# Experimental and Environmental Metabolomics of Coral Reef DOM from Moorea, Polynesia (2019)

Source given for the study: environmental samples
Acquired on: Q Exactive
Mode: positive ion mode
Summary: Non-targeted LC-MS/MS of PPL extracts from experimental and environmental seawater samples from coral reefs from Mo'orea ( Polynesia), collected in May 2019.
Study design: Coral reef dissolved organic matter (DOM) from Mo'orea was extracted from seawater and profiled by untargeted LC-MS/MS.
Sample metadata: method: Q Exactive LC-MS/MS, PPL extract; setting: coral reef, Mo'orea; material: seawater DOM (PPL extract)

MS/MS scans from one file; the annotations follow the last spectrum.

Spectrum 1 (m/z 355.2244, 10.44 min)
**+++ above 50% of base peak** 199.0730 [C6H16O5P+ (C10H20O lost)]
**++ 15-50%** 83.0857 [C6H11+],98.9842 [H4O4P+],101.0962 [C6H13O+],255.1358 [C10H24O5P+ (C6H12O lost)]
**+ below 15%** 89.0598 [C4H9O2+],95.0856 [C7H11+],109.1012 [C8H13+],123.1168 [C9H15+],124.9999 [C2H6O4P+],143.0105 [C2H8O5P+],299.1620 [C12H28O6P+ (C4H8 lost)],338.2888,355.2262 [precursor]
Spectrum 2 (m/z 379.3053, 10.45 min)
**+++ above 50% of base peak** 89.0598 [C4H9O2+]
**++ 15-50%** 85.1013 [C6H13+],133.0860 [C6H13O3+]
**+ below 15%** 81.0700,83.0857,95.0856,107.0703,107.0855,149.0600,151.0967,177.1122 [C8H17O4+],195.1227,229.2165,239.1490 [C10H23O6+ (C10H20 lost)]
Spectrum 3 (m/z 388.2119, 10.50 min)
**+++ above 50% of base peak** 191.1795 [C14H23+ (C8H7NO5 lost)],219.1745 [C15H23O+ (C7H7NO4 lost)],237.1853 [C15H25O2+ (C7H5NO3 lost)]
**++ 15-50%** 81.0701 [C6H9+],93.0699 [C7H9+],95.0856 [C7H11+],107.0855 [C8H11+],109.1013 [C8H13+],135.1169 [C10H15+],161.1326 [C12H17+],163.0755 [C10H11O2+],175.1483 [C13H19+],193.1588 [C13H21O+ (C9H9NO4 lost)],201.1640 [C15H21+ (C7H9NO5 lost)]
Spectrum 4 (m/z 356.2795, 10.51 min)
**+++ above 50% of base peak** 121.0648 [C8H9O+],227.1279 [C12H19O4+ (C8H19N lost)]
**++ 15-50%** 89.0598,133.0859,165.0911 [C10H13O2+ (C10H25NO2 lost)]
**+ below 15%** 91.0542,93.0699 [C7H9+],95.0491,139.0754 [C8H11O2+],147.0805,183.1019,209.1172,233.1903
Spectrum 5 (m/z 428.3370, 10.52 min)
**+++ above 50% of base peak** 93.0700 [C7H9+],95.0492 [C6H7O+],167.1069 [C10H15O2+],173.1173 [C9H17O3+]
**++ 15-50%** 81.0701 [C6H9+],85.0649 [C5H9O+],95.0856 [C7H11+],107.0856 [C8H11+],109.1013 [C8H13+],121.1013 [C9H13+],139.0756 [C8H11O2+],201.0908 [C13H13O2+],271.1545 [C14H23O5+ (C10H23N lost)],428.3356 [precursor]
Spectrum 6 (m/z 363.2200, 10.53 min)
**+++ above 50% of base peak** 105.0005 [C3H5O2S+]
**++ 15-50%** 85.1013 [C6H13+],177.0217 [C6H9O4S+ (C12H26O lost)]
**+ below 15%** 77.0058,99.1168,105.0330,113.1323,123.0111,169.1952,195.0322,210.9755,241.2163,251.0704
Spectrum 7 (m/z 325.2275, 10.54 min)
**+++ above 50% of base peak** 176.1071 [C11H14NO+ (C10H15N lost)],325.2276 [precursor]
**+ below 15%** 81.0701 [C6H9+],95.0856 [C7H11+],107.0856,109.1013 [C8H13+],189.1639 [C14H21+ (C7H8N2O lost)],215.1795 [C16H23+ (C5H6N2O lost)],229.1954 [C17H25+ (C4H4N2O lost)],247.2057 [C17H27O+ (C4H2N2 lost)],257.1901 [C18H25O+ (C3H4N2 lost)],275.2007,281.1650 [C18H21N2O+ (C3H8 lost)],296.1886
Spectrum 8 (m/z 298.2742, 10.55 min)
**+++ above 50% of base peak** 81.0701 [C6H9+],83.0857 [C6H11+],95.0856 [C7H11+],97.1013 [C7H13+],109.1012 [C8H13+ (C10H23NO2 lost)],123.1168 [C9H15+ (C9H21NO2 lost)],141.1274 [C9H17O+ (C9H19NO lost)],245.2264 [C18H29+ (2 H2O + NH3 lost)],263.2372 [C18H31O+ (H2O + NH3 lost)],298.2775 [precursor]
**++ 15-50%** 107.0855 [C8H11+ (C10H25NO2 lost)],111.1169 [C8H15+ (C10H21NO2 lost)],253.2527 [C17H33O+ (CH3NO lost)],281.1315
Spectrum 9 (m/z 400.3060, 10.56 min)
**+++ above 50% of base peak** 229.1800 [C13H25O3+ (C9H17NO2 lost)]
**++ 15-50%** 89.0598,121.0649 [C8H9O+],165.0911 [C10H13O2+],201.1486 [C11H21O3+ (C11H21NO2 lost)],271.1542 [C14H23O5+ (C8H19N lost)],311.2948 [C20H39O2+ (C2H3NO3 lost)]
**+ below 15%** 85.1013 [C6H13+],93.0701 [C7H9+],95.0856 [C7H11+],107.0856 [C8H11+],109.1013 [C8H13+],133.0860,199.0731
Spectrum 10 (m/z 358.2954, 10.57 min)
**+++ above 50% of base peak** 109.1013 [C8H13+],154.1227 [C9H16NO+],155.1068 [C9H15O2+],172.1333 [C9H18NO2+ (C11H22O2 lost)],173.1174 [C9H17O3+ (C11H23NO lost)]
**++ 15-50%** 75.0444 [C3H7O2+],139.1118 [C9H15O+],156.1385 [C9H18NO+]
**+ below 15%** 81.0701 [C6H9+],95.0856 [C7H11+],137.0962 [C9H13O+],174.1490 [C9H20NO2+ (C11H20O2 lost)],229.1439 [C12H21O4+ (C8H19N lost)],246.1701 [C12H24NO4+ (C8H16 lost)]
Spectrum 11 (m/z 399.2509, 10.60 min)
**+++ above 50% of base peak** 199.0731 [C6H16O5P+]
**++ 15-50%** 83.0857 [C6H11+],98.9843 [H4O4P+],101.0962 [C6H13O+],143.0107 [C2H8O5P+],299.1622 [C12H28O6P+ (C6H12O lost)]
**+ below 15%** 81.0701,95.0856,107.0856,109.1013,121.1012,153.0914,201.1485,202.1521
Spectrum 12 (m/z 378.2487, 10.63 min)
**+++ above 50% of base peak** 129.0182 [C5H5O4+],185.0809 [C9H13O4+ (C9H23NO3 lost)]
**+ below 15%** 111.0077 [C5H3O3+],139.0027,157.0133 [C6H5O5+],259.1542 [C13H23O5+ (C5H13NO2 lost)]

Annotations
1 (355.2244): Likely formula C16H35O6P ([M+H]+, ion C16H36O6P+). Likely class: Organic phosphoric acids and derivatives.
Candidates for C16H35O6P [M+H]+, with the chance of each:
  CCCCOCCOP(=O)(OCCCC)OCCOCCCC (in silico): 0.22
  not listed: 0.78
2 (379.3053): The ion is C20H43O6+. Likely class: Organooxygen compounds.
3 (388.2119): Best ion formula, uncertain: C22H30NO5+.
4 (356.2795): The ion is C20H38NO4+.
5 (428.3370): Best ion formula, uncertain: C24H46NO5+.
6 (363.2200): Likely formula C18H34O5S ([M+H]+, ion C18H35O5S+). Likely class: Carboxylic acids and derivatives.
Candidates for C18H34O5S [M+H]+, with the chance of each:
  CCCCCCCCCCCCOC(=O)CCS(=O)CCC(=O)O (in silico): 0.12
  not listed: 0.88
7 (325.2275): The ion is C21H29N2O+.
8 (298.2742): The ion is C18H36NO2+. Likely class: Fatty Acyls.
9 (400.3060): The ion is C22H42NO5+.
10 (358.2954): The ion is C20H40NO4+.
11 (399.2509): Tentative: Tri(butoxyethyl)phosphate (C18H39O7P, [M+H]+), CCCCOCCOP(=O)(OCCOCCCC)OCCOCCCC, or a close isomer.
12 (378.2487): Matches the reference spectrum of Tributyl citrate. Formula C18H32O7, ion [M+NH4]+, structure CCCCOC(=O)CC(O)(CC(=O)OCCCC)C(=O)OCCCC. (Carboxylic acids and derivatives)
